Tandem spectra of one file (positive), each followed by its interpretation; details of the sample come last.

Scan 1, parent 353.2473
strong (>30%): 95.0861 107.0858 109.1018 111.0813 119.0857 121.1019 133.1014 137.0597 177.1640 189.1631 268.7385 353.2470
Composition C24H33O2+; not identified further. (p = 0.91). CE 27.5.
Chance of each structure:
0.24 CC(C=CC1=C(C)CCCC1(C)C)=CC=CC(C)=CC=C1CCOC1=O as [M+H]+
0.04 C=C1C=C(OCC)C(=O)C(CC2(C)C(C)CCC3(C)C(=C)CCCC32)=C1O as [M+H-H2O]+
0.72 not listed
Peak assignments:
95.0861 C7H11+
107.0858 C8H11+
109.1018 C8H13+
111.0813 C7H11O+
119.0857 C9H11+
121.1019 C9H13+
133.1014 C10H13+
137.0597 C8H9O2+
177.1640 C13H21+
353.2470 C24H33O2+ precursor

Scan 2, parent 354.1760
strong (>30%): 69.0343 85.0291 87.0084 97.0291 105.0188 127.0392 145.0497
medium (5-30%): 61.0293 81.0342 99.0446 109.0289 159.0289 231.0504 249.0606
Ion C14H28NO9+, likely [M+NH4]+ of C14H24O9; structure open. (p = 0.99). CE 27.5.
Chance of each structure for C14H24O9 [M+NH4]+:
0.07 CC(C)CCOC1OC(COC(=O)CC(=O)O)C(O)C(O)C1O (in silico)
0.05 CCCCCOC1OC(COC(=O)CC(=O)O)C(O)C(O)C1O (in silico)
0.88 not listed
Peak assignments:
61.0293 C2H5O2+
69.0343 C4H5O+
81.0342 C5H5O+
85.0291 C4H5O2+
87.0084 C3H3O3+
97.0291 C5H5O2+
99.0446 C5H7O2+
105.0188 C3H5O4+
109.0289 C6H5O2+
127.0392 C6H7O3+
145.0497 C6H9O4+
159.0289 C6H7O5+

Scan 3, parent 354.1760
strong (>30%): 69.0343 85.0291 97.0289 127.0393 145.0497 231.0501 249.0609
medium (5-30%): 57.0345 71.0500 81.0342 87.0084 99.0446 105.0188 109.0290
Ion C14H28NO9+, likely [M+NH4]+ of C14H24O9; structure open. (p = 0.95). CE 27.5.
Chance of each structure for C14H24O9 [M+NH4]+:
0.07 CC(C)CCOC1OC(COC(=O)CC(=O)O)C(O)C(O)C1O (in silico)
0.05 CCCCCOC1OC(COC(=O)CC(=O)O)C(O)C(O)C1O (in silico)
0.88 not listed
Peak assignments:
57.0345 C3H5O+
69.0343 C4H5O+
71.0500 C4H7O+
81.0342 C5H5O+
85.0291 C4H5O2+
87.0084 C3H3O3+
97.0289 C5H5O2+
99.0446 C5H7O2+
105.0188 C3H5O4+
109.0290 C6H5O2+
127.0393 C6H7O3+
145.0497 C6H9O4+

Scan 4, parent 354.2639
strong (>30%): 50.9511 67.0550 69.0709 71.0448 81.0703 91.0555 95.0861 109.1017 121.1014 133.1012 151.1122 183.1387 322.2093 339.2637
Composition C20H36NO4+; not identified further. (p = 1.00). CE 27.5.
Peak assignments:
67.0550 C5H7+
69.0709 C5H9+
81.0703 C6H9+
95.0861 C7H11+
109.1017 C8H13+
121.1014 C9H13+
133.1012 C10H13+
151.1122 C10H15O+
183.1387 C11H19O2+

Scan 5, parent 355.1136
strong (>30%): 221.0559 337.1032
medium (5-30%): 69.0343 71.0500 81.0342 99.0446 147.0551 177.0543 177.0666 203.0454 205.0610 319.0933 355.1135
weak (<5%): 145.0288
Ion C15H19N2O8+, likely [M+H]+ of C15H18N2O8; structure open. (p = 0.95). CE 27.5.
Peak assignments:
69.0343 C4H5O+
71.0500 C4H7O+
81.0342 C5H5O+
99.0446 C5H7O2+
145.0288 C9H5O2+
147.0551 C8H7N2O+
177.0543 C10H9O3+
177.0666 C9H9N2O2+
203.0454 C10H7N2O3+
205.0610 C10H9N2O3+
221.0559 C10H9N2O4+
319.0933 C15H15N2O6+
337.1032 C15H17N2O7+
355.1135 C15H19N2O8+ precursor

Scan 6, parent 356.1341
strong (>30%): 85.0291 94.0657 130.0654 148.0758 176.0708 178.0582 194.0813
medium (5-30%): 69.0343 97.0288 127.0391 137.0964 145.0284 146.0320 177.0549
Ion C16H22NO8+, likely [M+H]+ of C16H21NO8; structure open. (p = 0.98). CE 27.5.
Chance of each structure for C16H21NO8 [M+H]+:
0.12 O=C(O)CCC(=O)c1ccccc1NC1OC(CO)C(O)C(O)C1O (in silico)
0.88 not listed
Peak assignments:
69.0343 C4H5O+
85.0291 C4H5O2+
94.0657 C6H8N+
97.0288 C5H5O2+
127.0391 C6H7O3+
130.0654 C9H8N+
137.0964 C9H13O+
145.0284 C9H5O2+
148.0758 C9H10NO+
176.0708 C10H10NO2+
177.0549 C10H9O3+
194.0813 C10H12NO3+

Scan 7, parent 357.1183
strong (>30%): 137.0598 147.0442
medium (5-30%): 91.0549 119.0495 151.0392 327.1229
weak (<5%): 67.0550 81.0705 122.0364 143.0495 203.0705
Ion C16H21O9+, likely [M+H]+ of C16H20O9; structure open. (p = 0.98). CE 27.5.
Chance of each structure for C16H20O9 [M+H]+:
0.08 O=C(O)C1(O)CC(O)C(O)C(OC(O)C=Cc2ccc(O)c(O)c2)C1
0.04 COC1(O)C(O)C(O)C(O)C(O)C1OC(=O)C=Cc1ccc(O)cc1
0.88 not listed
Peak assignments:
91.0549 C7H7+
119.0495 C8H7O+
137.0598 C8H9O2+
143.0495 C10H7O+
147.0442 C9H7O2+
151.0392 C8H7O3+

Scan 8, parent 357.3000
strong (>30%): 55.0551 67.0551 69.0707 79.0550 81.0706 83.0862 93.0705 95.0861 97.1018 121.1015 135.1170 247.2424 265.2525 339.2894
Unknown. CE 27.5.

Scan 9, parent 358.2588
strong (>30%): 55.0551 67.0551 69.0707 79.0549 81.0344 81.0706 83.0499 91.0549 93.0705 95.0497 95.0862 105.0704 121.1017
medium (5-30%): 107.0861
Ion C19H36NO5+, likely [M+NH4]+ of C19H32O5; structure open. (p = 0.96). CE 27.5.
Peak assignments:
55.0551 C4H7+
67.0551 C5H7+
69.0707 C5H9+
79.0549 C6H7+
81.0344 C5H5O+
81.0706 C6H9+
83.0499 C5H7O+
91.0549 C7H7+
93.0705 C7H9+
95.0497 C6H7O+
95.0862 C7H11+
105.0704 C8H9+
107.0861 C8H11+
121.1017 C9H13+

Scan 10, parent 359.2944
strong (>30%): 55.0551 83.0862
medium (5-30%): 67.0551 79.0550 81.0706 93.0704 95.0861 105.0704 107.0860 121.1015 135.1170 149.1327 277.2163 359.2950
Composition C24H39O2+; not identified further. (p = 0.99). CE 27.5.
Peak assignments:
55.0551 C4H7+
67.0551 C5H7+
79.0550 C6H7+
81.0706 C6H9+
83.0862 C6H11+
93.0704 C7H9+
95.0861 C7H11+
105.0704 C8H9+
107.0860 C8H11+
121.1015 C9H13+
135.1170 C10H15+
149.1327 C11H17+
277.2163 C18H29O2+
359.2950 C24H39O2+ precursor

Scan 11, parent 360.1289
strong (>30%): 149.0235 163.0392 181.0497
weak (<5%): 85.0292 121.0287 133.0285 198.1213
Ion C15H22NO9+, likely [M+NH4]+ of C15H18O9; structure open. Class: Organooxygen compounds. (p = 1.00). CE 27.5.
Chance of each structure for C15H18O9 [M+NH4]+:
0.15 COC(=O)c1ccccc1C(=O)OC1OC(CO)C(O)C(O)C1O (in silico)
0.85 not listed
Peak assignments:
85.0292 C4H5O2+
149.0235 C8H5O3+
163.0392 C9H7O3+
181.0497 C9H9O4+

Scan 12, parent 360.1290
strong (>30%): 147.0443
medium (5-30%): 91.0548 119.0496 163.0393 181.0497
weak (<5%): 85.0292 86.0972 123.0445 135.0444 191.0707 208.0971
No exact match. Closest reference: Glucopyranoside, beta-L-fructofuranosyl 6-O-[(2E)-3-(4-hydroxyphenyl)-1-oxo-2-propen-1-yl]-, O=C(C=Cc1ccc(O)cc1)OCC1OC(OC2(CO)OC(CO)C(O)C2O)C(O)C(O)C1O ([M+NH4]+ 506.1868), shifted by -146.0579 (-C6H10O4). Formula C15H18O9, [M+NH4]+. The scaffold is a hypothesis. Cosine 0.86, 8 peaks. CE 27.5.
Peak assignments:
85.0292 C4H5O2+
91.0548 C7H7+
119.0496 C8H7O+
147.0443 C9H7O2+
163.0393 C9H7O3+
181.0497 C9H9O4+

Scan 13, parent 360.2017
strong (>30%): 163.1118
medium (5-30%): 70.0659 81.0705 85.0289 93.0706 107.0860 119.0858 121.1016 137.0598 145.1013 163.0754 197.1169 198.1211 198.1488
Composition C17H30NO7+; not identified further. (p = 1.00). CE 27.5.
Peak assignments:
81.0705 C6H9+
85.0289 C4H5O2+
93.0706 C7H9+
107.0860 C8H11+
119.0858 C9H11+
121.1016 C9H13+
137.0598 C8H9O2+
145.1013 C11H13+
163.0754 C10H11O2+
163.1118 C11H15O+
197.1169 C11H17O3+
198.1488 C11H20NO2+

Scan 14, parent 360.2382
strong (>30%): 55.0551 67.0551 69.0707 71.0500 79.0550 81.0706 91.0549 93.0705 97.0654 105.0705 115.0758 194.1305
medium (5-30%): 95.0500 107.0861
Ion C18H34NO6+, likely [M+NH4]+ of C18H30O6; structure open. (p = 0.94). CE 27.5.
Peak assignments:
55.0551 C4H7+
67.0551 C5H7+
69.0707 C5H9+
71.0500 C4H7O+
79.0550 C6H7+
81.0706 C6H9+
91.0549 C7H7+
93.0705 C7H9+
95.0500 C6H7O+
97.0654 C6H9O+
105.0705 C8H9+
107.0861 C8H11+
115.0758 C6H11O2+
194.1305 C12H18O2+•

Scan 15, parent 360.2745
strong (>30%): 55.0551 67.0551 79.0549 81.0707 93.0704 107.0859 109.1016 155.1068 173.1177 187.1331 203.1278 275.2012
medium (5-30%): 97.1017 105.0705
Ion C19H38NO5+, likely [M+NH4]+ of C19H34O5; structure open. (p = 0.96). CE 27.5.
Peak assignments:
55.0551 C4H7+
67.0551 C5H7+
79.0549 C6H7+
81.0707 C6H9+
93.0704 C7H9+
97.1017 C7H13+
105.0705 C8H9+
107.0859 C8H11+
109.1016 C8H13+
155.1068 C9H15O2+
173.1177 C9H17O3+
187.1331 C10H19O3+
203.1278 C10H19O4+
275.2012 C18H27O2+

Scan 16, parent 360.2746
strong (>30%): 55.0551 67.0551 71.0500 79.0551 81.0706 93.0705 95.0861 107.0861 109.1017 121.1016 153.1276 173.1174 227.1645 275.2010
Ion C19H38NO5+, likely [M+NH4]+ of C19H34O5; structure open. (p = 0.96). CE 27.5.
Peak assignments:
55.0551 C4H7+
67.0551 C5H7+
71.0500 C4H7O+
79.0551 C6H7+
81.0706 C6H9+
93.0705 C7H9+
95.0861 C7H11+
107.0861 C8H11+
109.1017 C8H13+
121.1016 C9H13+
153.1276 C10H17O+
173.1174 C9H17O3+
227.1645 C13H23O3+
275.2010 C18H27O2+

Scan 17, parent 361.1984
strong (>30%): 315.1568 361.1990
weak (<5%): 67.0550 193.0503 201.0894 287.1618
Ion C19H30NaO5+, likely [M+Na]+ of C19H30O5; structure open. (p = 0.93). CE 27.5.
Peak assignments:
315.1568 C17H24NaO4+
361.1990 C19H30NaO5+ precursor

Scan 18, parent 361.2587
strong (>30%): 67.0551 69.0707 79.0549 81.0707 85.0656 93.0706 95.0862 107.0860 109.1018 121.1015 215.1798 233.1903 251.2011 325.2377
Ion C19H37O6+, likely [M+H]+ of C19H36O6; structure open. (p = 0.96). CE 27.5.
Peak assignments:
67.0551 C5H7+
69.0707 C5H9+
79.0549 C6H7+
81.0707 C6H9+
85.0656 C5H9O+
93.0706 C7H9+
95.0862 C7H11+
107.0860 C8H11+
109.1018 C8H13+
121.1015 C9H13+
215.1798 C16H23+
233.1903 C16H25O+
251.2011 C16H27O2+
325.2377 C19H33O4+

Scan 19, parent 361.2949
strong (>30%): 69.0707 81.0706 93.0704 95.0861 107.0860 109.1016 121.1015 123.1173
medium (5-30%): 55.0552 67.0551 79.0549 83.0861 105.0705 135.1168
Ion C20H41O5+, likely [M+H]+ of C20H40O5; structure open. (p = 0.97). CE 27.5.
Peak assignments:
55.0552 C4H7+
67.0551 C5H7+
69.0707 C5H9+
79.0549 C6H7+
81.0706 C6H9+
83.0861 C6H11+
93.0704 C7H9+
95.0861 C7H11+
105.0705 C8H9+
107.0860 C8H11+
109.1016 C8H13+
121.1015 C9H13+
123.1173 C9H15+
135.1168 C10H15+

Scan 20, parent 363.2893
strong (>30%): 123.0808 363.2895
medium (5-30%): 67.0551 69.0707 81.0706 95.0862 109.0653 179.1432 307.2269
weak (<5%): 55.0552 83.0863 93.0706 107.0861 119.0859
Ion C23H39O3+, likely [M+H]+ of C23H38O3; structure open. (p = 0.73). CE 27.5.
Chance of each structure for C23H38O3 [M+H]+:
0.29 methyl 11-(3,4-dimethyl-5-pentylfuran-2-yl)undec-10-enoate, CCCCCc1oc(C=CCCCCCCCCC(=O)OC)c(C)c1C
0.71 not listed
Peak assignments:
55.0552 C4H7+
67.0551 C5H7+
69.0707 C5H9+
81.0706 C6H9+
83.0863 C6H11+
93.0706 C7H9+
95.0862 C7H11+
107.0861 C8H11+
109.0653 C7H9O+
119.0859 C9H11+
123.0808 C8H11O+
179.1432 C12H19O+
307.2269 C19H31O3+
363.2895 C23H39O3+ precursor

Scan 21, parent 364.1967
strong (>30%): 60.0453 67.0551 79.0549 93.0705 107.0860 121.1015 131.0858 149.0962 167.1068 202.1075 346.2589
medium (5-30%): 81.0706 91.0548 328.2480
Composition C16H30NO8+; not identified further. (p = 1.00). CE 27.5.
Peak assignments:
67.0551 C5H7+
79.0549 C6H7+
81.0706 C6H9+
91.0548 C7H7+
93.0705 C7H9+
107.0860 C8H11+
121.1015 C9H13+
131.0858 C10H11+
149.0962 C10H13O+
167.1068 C10H15O2+
202.1075 C9H16NO4+

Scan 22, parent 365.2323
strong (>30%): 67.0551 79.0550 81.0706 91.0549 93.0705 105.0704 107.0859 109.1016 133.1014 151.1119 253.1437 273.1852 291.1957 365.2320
Composition C21H33O5+; not identified further. (p = 1.00). CE 27.5.
Peak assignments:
67.0551 C5H7+
79.0550 C6H7+
81.0706 C6H9+
91.0549 C7H7+
93.0705 C7H9+
105.0704 C8H9+
107.0859 C8H11+
109.1016 C8H13+
133.1014 C10H13+
151.1119 C10H15O+
253.1437 C14H21O4+
273.1852 C18H25O2+
291.1957 C18H27O3+
365.2320 C21H33O5+ precursor

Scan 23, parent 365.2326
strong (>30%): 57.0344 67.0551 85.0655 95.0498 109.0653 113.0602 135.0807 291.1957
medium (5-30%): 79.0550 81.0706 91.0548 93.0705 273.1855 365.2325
Composition C21H33O5+; not identified further. (p = 0.99). CE 27.5.
Peak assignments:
57.0344 C3H5O+
67.0551 C5H7+
79.0550 C6H7+
81.0706 C6H9+
85.0655 C5H9O+
91.0548 C7H7+
93.0705 C7H9+
95.0498 C6H7O+
109.0653 C7H9O+
113.0602 C6H9O2+
135.0807 C9H11O+
273.1855 C18H25O2+
291.1957 C18H27O3+
365.2325 C21H33O5+ precursor

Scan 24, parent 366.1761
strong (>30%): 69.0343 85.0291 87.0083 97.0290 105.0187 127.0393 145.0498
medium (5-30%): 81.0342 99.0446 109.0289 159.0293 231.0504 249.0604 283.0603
Ion C15H28NO9+, likely [M+NH4]+ of C15H24O9; structure open. (p = 0.99). CE 27.5.
Chance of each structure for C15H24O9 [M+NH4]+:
0.43 CCC=CCCOC1OC(COC(=O)CC(=O)O)C(O)C(O)C1O
0.57 not listed
Peak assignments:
69.0343 C4H5O+
81.0342 C5H5O+
85.0291 C4H5O2+
87.0083 C3H3O3+
97.0290 C5H5O2+
99.0446 C5H7O2+
105.0187 C3H5O4+
109.0289 C6H5O2+
127.0393 C6H7O3+
145.0498 C6H9O4+
159.0293 C6H7O5+
249.0604 C9H13O8+

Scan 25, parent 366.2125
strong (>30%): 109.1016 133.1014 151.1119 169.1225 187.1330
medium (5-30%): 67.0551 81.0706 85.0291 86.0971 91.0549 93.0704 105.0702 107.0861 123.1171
Composition C16H32NO8+; not identified further. (p = 0.99). CE 27.5.
Peak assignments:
67.0551 C5H7+
81.0706 C6H9+
85.0291 C4H5O2+
91.0549 C7H7+
93.0704 C7H9+
105.0702 C8H9+
107.0861 C8H11+
109.1016 C8H13+
123.1171 C9H15+
133.1014 C10H13+
151.1119 C10H15O+
169.1225 C10H17O2+
187.1330 C10H19O3+

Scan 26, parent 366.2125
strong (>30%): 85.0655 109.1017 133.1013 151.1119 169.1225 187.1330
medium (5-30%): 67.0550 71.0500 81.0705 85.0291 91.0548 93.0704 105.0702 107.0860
Ion C16H32NO8+, likely [M+NH4]+ of C16H28O8; structure open. (p = 0.99). CE 27.5.
Peak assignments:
67.0550 C5H7+
71.0500 C4H7O+
81.0705 C6H9+
85.0291 C4H5O2+
85.0655 C5H9O+
91.0548 C7H7+
93.0704 C7H9+
105.0702 C8H9+
107.0860 C8H11+
109.1017 C8H13+
133.1013 C10H13+
151.1119 C10H15O+
169.1225 C10H17O2+
187.1330 C10H19O3+

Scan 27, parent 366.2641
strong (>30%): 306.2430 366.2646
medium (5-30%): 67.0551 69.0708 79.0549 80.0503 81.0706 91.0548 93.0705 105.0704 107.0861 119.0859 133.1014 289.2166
Composition C21H36NO4+; not identified further. (p = 1.00). CE 27.5.
Peak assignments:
67.0551 C5H7+
69.0708 C5H9+
79.0549 C6H7+
80.0503 C5H6N+
81.0706 C6H9+
91.0548 C7H7+
93.0705 C7H9+
105.0704 C8H9+
107.0861 C8H11+
119.0859 C9H11+
133.1014 C10H13+
289.2166 C19H29O2+
306.2430 C19H32NO2+
366.2646 C21H36NO4+ precursor

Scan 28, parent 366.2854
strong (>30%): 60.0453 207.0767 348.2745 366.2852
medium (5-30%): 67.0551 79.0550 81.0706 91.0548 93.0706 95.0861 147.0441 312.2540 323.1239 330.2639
Ion C18H40NO6+, likely [M+H]+ of C18H39NO6; structure open. (p = 0.96). CE 27.5.
Peak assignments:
60.0453 C2H6NO+
67.0551 C5H7+
79.0550 C6H7+
81.0706 C6H9+
91.0548 C7H7+
93.0706 C7H9+
95.0861 C7H11+
312.2540 C18H34NO3+
330.2639 C18H36NO4+
348.2745 C18H38NO5+
366.2852 C18H40NO6+ precursor

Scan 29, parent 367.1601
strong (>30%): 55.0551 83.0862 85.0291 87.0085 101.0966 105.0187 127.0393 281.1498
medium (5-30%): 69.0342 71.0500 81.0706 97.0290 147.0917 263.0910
Ion C15H27O10+, likely [M+H]+ of C15H26O10; structure open. (p = 0.94). CE 27.5.
Peak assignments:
55.0551 C4H7+
69.0342 C4H5O+
71.0500 C4H7O+
81.0706 C6H9+
83.0862 C6H11+
85.0291 C4H5O2+
87.0085 C3H3O3+
97.0290 C5H5O2+
101.0966 C6H13O+
105.0187 C3H5O4+
127.0393 C6H7O3+
263.0910 C14H15O5+

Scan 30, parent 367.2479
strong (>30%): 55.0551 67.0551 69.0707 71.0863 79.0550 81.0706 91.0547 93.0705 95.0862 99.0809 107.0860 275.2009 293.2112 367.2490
Composition C21H35O5+; not identified further. (p = 0.96). CE 27.5.
Peak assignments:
55.0551 C4H7+
67.0551 C5H7+
69.0707 C5H9+
71.0863 C5H11+
79.0550 C6H7+
81.0706 C6H9+
91.0547 C7H7+
93.0705 C7H9+
95.0862 C7H11+
99.0809 C6H11O+
107.0860 C8H11+
275.2009 C18H27O2+
293.2112 C18H29O3+
367.2490 C21H35O5+ precursor

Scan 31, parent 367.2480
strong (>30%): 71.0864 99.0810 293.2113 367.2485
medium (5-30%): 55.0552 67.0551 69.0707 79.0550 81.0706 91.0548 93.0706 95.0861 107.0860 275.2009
Composition C21H35O5+; not identified further. (p = 0.96). CE 27.5.
Peak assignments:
55.0552 C4H7+
67.0551 C5H7+
69.0707 C5H9+
71.0864 C5H11+
79.0550 C6H7+
81.0706 C6H9+
91.0548 C7H7+
93.0706 C7H9+
95.0861 C7H11+
99.0810 C6H11O+
107.0860 C8H11+
275.2009 C18H27O2+
293.2113 C18H29O3+
367.2485 C21H35O5+ precursor

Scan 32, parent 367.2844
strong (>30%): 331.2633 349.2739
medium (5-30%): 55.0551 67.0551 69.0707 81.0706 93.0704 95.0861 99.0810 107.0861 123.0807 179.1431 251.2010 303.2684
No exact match. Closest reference: FA 18:2;O3 ([M+H-H2O]+ 311.2217), shifted by +56.0626 (+C4H8). That gives C22H39O4+. The formula is firmer than the structure. CE 27.5.
Peak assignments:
55.0551 C4H7+
67.0551 C5H7+
69.0707 C5H9+
81.0706 C6H9+
93.0704 C7H9+
95.0861 C7H11+
107.0861 C8H11+
123.0807 C8H11O+
179.1431 C12H19O+
251.2010 C16H27O2+
331.2633 C22H35O2+
349.2739 C22H37O3+

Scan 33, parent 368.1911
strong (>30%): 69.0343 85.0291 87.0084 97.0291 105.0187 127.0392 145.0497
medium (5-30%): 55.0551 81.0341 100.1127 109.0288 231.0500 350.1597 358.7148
Ion C15H30NO9+, likely [M+NH4]+ of C15H26O9; structure open. (p = 0.97). CE 27.5.
Chance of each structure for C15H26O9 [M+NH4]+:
0.18 CCCCCCOC1OC(COC(=O)CC(=O)O)C(O)C(O)C1O (in silico)
0.82 not listed
Peak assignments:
55.0551 C4H7+
69.0343 C4H5O+
81.0341 C5H5O+
85.0291 C4H5O2+
87.0084 C3H3O3+
97.0291 C5H5O2+
105.0187 C3H5O4+
109.0288 C6H5O2+
127.0392 C6H7O3+
145.0497 C6H9O4+

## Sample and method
Source given for the study: Robinia pseudoacacia
Acquired on: Q Exactive
Data set: Reference metabolome of Robinia pseudoacacia, several tissues, redundant spectra removed
